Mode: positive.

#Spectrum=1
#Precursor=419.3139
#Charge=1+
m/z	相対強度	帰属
149.023	999	C8H5O3+
71.086	415	C5H11+
57.070	372	C4H9+
85.101	283	C6H13+
127.147	150	C9H19+
150.026	144
167.034	85	C8H7O4+
121.030	40
86.105	28
93.070	25
72.088	23
179.072	23
64.085	22
223.105	21
-> Best formula C26H42O4 as [M+H]+; not identified further. tR 1613 s.

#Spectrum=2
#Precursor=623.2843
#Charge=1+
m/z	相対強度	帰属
623.288	999
545.258	798	C32H30FN8+
421.239	383
573.250	341	C33H30FN8O+
546.254	328	C33H31FN6O+•
574.252	278	C33H32N7O3+
476.216	246	C28H26N7O+
503.256	201
479.246	164
535.273	161	C31H32FN8+
117.092	159
477.259	159	C26H33N6O3+
605.278	156	C34H34FN8O2+
486.206	153
499.211	151
504.247	145	C30H30N7O+
459.210	143
537.754	140
472.220	137	C26H28N6O3+•
562.334	130
591.260	130	C33H32FN8O2+
535.232	127	C33H27N8+
621.282	127
532.252	124	C33H31FN5O+
407.217	122
422.250	116	C22H30N8O+•
567.261	116
443.258	114
328.914	103
458.224	100
475.340	100
438.228	98
265.199	95
310.822	95
500.222	92	C32H27FN5+
517.254	92	C31H31N7O+•
-> C34H36FN8O3+ fits the precursor and fragments; [M+H]+ of C34H35FN8O3. Structure not assigned. tR 1619 s.

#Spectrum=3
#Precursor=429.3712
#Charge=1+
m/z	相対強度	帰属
165.091	999	C10H13O2+
429.371	566	C29H49O2+ precursor
177.090	167	C11H13O2+
163.110	153	C11H15O+
205.124	137
135.081	125	C9H11O+
149.095	125	C10H13O+
137.096	119	C9H13O+
167.070	99
95.086	88	C7H11+
71.086	87	C5H11+
164.082	87
57.071	84
83.085	64	C6H11+
91.053	61	C7H7+
151.076	55	C9H11O2+
191.106	53	C12H15O2+
303.232	52	C20H31O2+
85.100	52	C6H13+
121.101	52	C9H13+
219.139	51
233.155	51
317.244	51
166.092	50
81.071	46
177.128	46
187.114	45
139.074	42	C8H11O2+
107.087	41
116.063	36
136.086	36
93.069	35
147.078	34
175.108	33
145.101	31
119.084	31
-> The ion is C29H49O2+. Class: Prenol lipids. tR 1615 s.
Candidates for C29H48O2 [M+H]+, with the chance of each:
  Cc1c(C)c2c(c(C)c1O)CCC(C)(C=CCC(C)CCCC(C)CCCC(C)C)O2 26%
  something else 74%

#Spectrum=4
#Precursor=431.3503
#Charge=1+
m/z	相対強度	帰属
167.070	999	C9H11O3+
165.091	628	C10H13O2+
431.351	502	C28H47O3+ precursor
57.070	364	C4H9+
151.075	344	C9H11O2+
137.059	255	C8H9O2+
165.052	154
69.070	111	C5H9+
177.089	104
71.085	102	C5H11+
207.101	99	C12H15O3+
429.374	97
168.073	91
193.084	89	C11H13O3+
179.068	87
181.088	86
191.106	86	C12H15O2+
135.079	85
139.074	74
413.342	74
189.090	72	C12H13O2+
147.080	69	C10H11O+
163.113	69
164.082	69
95.086	66
109.101	66	C8H13+
111.115	65
175.073	61
161.058	59	C10H9O2+
166.095	56
97.100	51	C7H13+
221.116	46	C13H17O3+
121.064	45	C8H9O+
93.069	45	C7H9+
161.094	45
105.070	45	C8H9+
-> Ion formula probably C28H47O3+. tR 1621 s.

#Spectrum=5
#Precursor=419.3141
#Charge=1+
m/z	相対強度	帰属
149.023	999	C8H5O3+
71.085	529	C5H11+
85.101	429	C6H13+
57.070	347	C4H9+
127.147	197	C9H19+
150.026	77
151.075	70
167.035	61
153.055	43
72.089	42
121.103	41
86.104	35
152.970	32
111.079	30
73.027	30
152.041	30
202.115	30
121.027	28	C7H5O2+
363.178	28
145.103	27
258.161	27
137.058	26
152.075	26
241.037	25
55.054	24
93.031	24
45.034	23
45.973	22
128.153	22
97.099	21
127.056	21
107.086	21
168.030	21
383.220	21
152.995	20
189.120	20
-> Level 3: related to the [M+H]+ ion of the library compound, CC(CC(=O)OCC=CCO)C1CCC2C3CCC4CC(O)CCC4(C)C3CCC12C, with -CH2 (-14.0157 Da). Formula C26H42O4, [M+H]+. The scaffold is a hypothesis. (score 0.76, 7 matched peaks). tR 1599 s.

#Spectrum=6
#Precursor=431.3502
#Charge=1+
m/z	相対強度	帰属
167.070	999	C9H11O3+
431.351	736	C28H47O3+ precursor
165.090	492	C10H13O2+
151.075	486	C9H11O2+
57.070	321	C4H9+
137.059	228	C8H9O2+
165.055	169	C9H9O3+
71.087	163
207.103	157
429.373	136
166.095	105
193.085	102	C11H13O3+
413.338	99	C28H45O2+
95.086	92	C7H11+
177.090	90	C11H13O2+
109.100	83	C8H13+
189.089	82
191.105	82
69.069	82	C5H9+
161.060	77
175.074	76	C11H11O2+
107.085	75	C8H11+
203.107	67
135.079	61	C9H11O+
83.085	60	C6H11+
235.130	60
136.087	59
205.122	57	C13H17O2+
85.100	55	C6H13+
105.069	55	C8H9+
221.116	55	C13H17O3+
149.057	54
168.074	53
207.136	53
109.064	52	C7H9O+
133.065	51	C9H9O+
-> Ion formula probably C28H47O3+. tR 1622 s.

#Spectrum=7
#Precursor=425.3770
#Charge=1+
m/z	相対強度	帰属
109.101	999	C8H13+
95.085	599	C7H11+
226.215	519
123.116	478	C9H15+
105.069	442	C8H9+
425.377	394	C30H49O+ precursor
149.131	286	C11H17+
83.086	273	C6H11+
137.132	263	C10H17+
93.069	252	C7H9+
136.119	244
91.053	242	C7H7+
69.071	238
81.070	231	C6H9+
103.055	227
161.130	227
97.100	204	C7H13+
147.118	198
133.101	194	C10H13+
135.114	192
107.085	184	C8H11+
113.096	181	C7H13O+
203.180	169
231.188	169
408.371	167
119.085	165	C9H11+
260.246	161
423.363	159
71.085	156	C5H11+
239.150	150
91.009	144
205.191	144
121.100	142	C9H13+
145.099	140
165.088	134
407.365	134	C30H47+
-> The ion is C30H49O+. Class: Prenol lipids. tR 1598 s.
Candidates, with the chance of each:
  Lupenone, C=C(C)C1CCC2(C)CCC3(C)C(CCC4C5(C)CCC(=O)C(C)(C)C5CCC43C)C12 as [M+H]+ 13%
  Betulin, C=C(C)C1CCC2(CO)CCC3(C)C(CCC4C5(C)CCC(O)C(C)(C)C5CCC43C)C12 as [M+H-H2O]+ 3%
  taraxerone, CC1(C)CCC2(C)CC=C3C(C)(CCC4C3(C)CCC3C(C)(C)C(=O)CCC34C)C2C1 as [M+H]+ 3%
  something else 81%

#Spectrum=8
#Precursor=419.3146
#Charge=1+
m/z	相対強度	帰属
71.086	999	C5H11+
149.023	900	C8H5O3+
85.101	430	C6H13+
57.070	422	C4H9+
127.148	216	C9H19+
167.033	55	C8H7O4+
150.027	49
86.104	48
69.070	35
58.074	33
379.840	27
121.028	27	C7H5O2+
307.109	25
71.058	21
148.905	21
-> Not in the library, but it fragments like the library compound (CC(CC(=O)OCC=CCO)C1CCC2C3CCC4CC(O)CCC4(C)C3CCC12C) offset by -14.0157 = -CH2. So [M+H]+ of C26H42O4. The formula is firmer than the structure. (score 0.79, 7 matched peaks). tR 1612 s.

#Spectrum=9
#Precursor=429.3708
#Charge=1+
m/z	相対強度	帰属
165.091	999	C10H13O2+
429.372	422	C29H49O2+ precursor
57.070	383	C4H9+
151.076	289	C9H11O2+
177.091	230	C11H13O2+
205.119	166
166.095	138
167.070	128
107.085	117	C8H11+
191.104	114
189.088	107
149.095	104	C10H13O+
85.102	98
173.096	94	C12H13O+
135.080	88	C9H11O+
109.101	87	C8H13+
97.102	84
219.135	81
164.087	75
69.070	75	C5H9+
111.043	72	C6H7O2+
163.112	72	C11H15O+
105.069	71	C8H9+
233.150	71
83.086	69	C6H11+
137.095	69	C9H13O+
190.098	67
178.092	63
71.085	62	C5H11+
201.127	62	C14H17O+
123.116	59	C9H15+
135.118	59
187.132	59
109.087	57
401.343	56
163.074	53	C10H11O2+
-> The ion is C29H49O2+. tR 1609 s.

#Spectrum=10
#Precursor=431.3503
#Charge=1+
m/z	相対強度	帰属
167.070	999	C9H11O3+
431.352	630	C28H47O3+ precursor
165.090	527	C10H13O2+
57.069	341	C4H9+
151.074	297	C9H11O2+
137.059	222	C8H9O2+
165.054	196	C9H9O3+
71.086	170	C5H11+
207.102	165
149.095	139	C10H13O+
163.111	123	C11H15O+
429.369	122
166.093	104
177.091	102	C11H13O2+
85.102	98	C6H13+
137.095	97	C9H13O+
192.076	97
139.074	90	C8H11O2+
55.054	90	C4H7+
69.070	87	C5H9+
109.066	84
81.071	82	C6H9+
149.060	82	C9H9O2+
168.075	79
413.340	78	C28H45O2+
179.070	78	C10H11O3+
109.103	76
179.105	75	C11H15O2+
221.115	70
135.080	68	C9H11O+
193.085	65	C11H13O3+
161.059	63	C10H9O2+
93.069	61	C7H9+
175.076	59	C11H11O2+
119.086	58	C9H11+
108.088	58
-> Ion formula probably C28H47O3+. tR 1621 s.

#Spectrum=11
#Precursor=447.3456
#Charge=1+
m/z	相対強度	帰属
167.069	999	C9H11O3+
447.348	401	C28H47O4+ precursor
181.051	361
429.336	254	C28H45O3+
69.071	189
137.059	172	C8H9O2+
168.071	168
95.086	166	C7H11+
139.039	165	C7H7O3+
111.117	158	C8H15+
151.075	156	C9H11O2+
165.088	140
109.102	139	C8H13+
205.088	134
55.054	118	C4H7+
81.070	108	C6H9+
291.193	90
57.072	84
83.085	84	C6H11+
147.133	84
121.064	80	C8H9O+
205.121	80	C13H17O2+
161.056	79
167.093	71
431.350	71
97.100	68
53.933	67
186.919	67
151.149	66
208.110	66
55.067	62
58.041	62
83.050	62
174.073	62
252.128	62
373.282	61
-> The ion is C28H47O4+. tR 1597 s.

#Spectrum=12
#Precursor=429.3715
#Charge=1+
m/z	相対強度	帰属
165.090	999	C10H13O2+
429.372	550	C29H49O2+ precursor
151.076	337	C9H11O2+
205.123	212
137.096	164	C9H13O+
177.090	163	C11H13O2+
71.085	141	C5H11+
149.097	135	C10H13O+
191.109	122
135.079	119
167.070	119
411.364	114
189.123	107
219.138	104	C14H19O2+
175.075	102	C11H11O2+
57.070	101	C4H9+
163.110	92
166.092	78
83.086	73	C6H11+
85.102	72	C6H13+
122.072	70
233.155	65
107.084	64	C8H11+
143.085	59	C11H11+
165.055	58
173.094	57
127.146	55
203.106	52	C13H15O2+
191.143	51	C13H19O+
139.072	50
140.153	50
159.115	50
186.104	50
289.220	50
162.068	49
130.075	48
-> The ion is C29H49O2+. tR 1609 s.

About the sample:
Source: Nepenthes x ventrata
Acquired on: Bruker Daltonics maXis series
Study design: Leaf blades and pitcher tissue of the carnivorous hybrid Nepenthes x ventrata were compared by untargeted LC-MS metabolomics. Pitchers were either fed Drosophila melanogaster for 72 h or left unfed, and polar and non-polar extracts were analysed.
Time: 72 h
Method: concentrated injection, positive mode
Material: leaf blade
Treatment: fed Drosophila melanogaster
Extract: polar (methanol buffer)
Project: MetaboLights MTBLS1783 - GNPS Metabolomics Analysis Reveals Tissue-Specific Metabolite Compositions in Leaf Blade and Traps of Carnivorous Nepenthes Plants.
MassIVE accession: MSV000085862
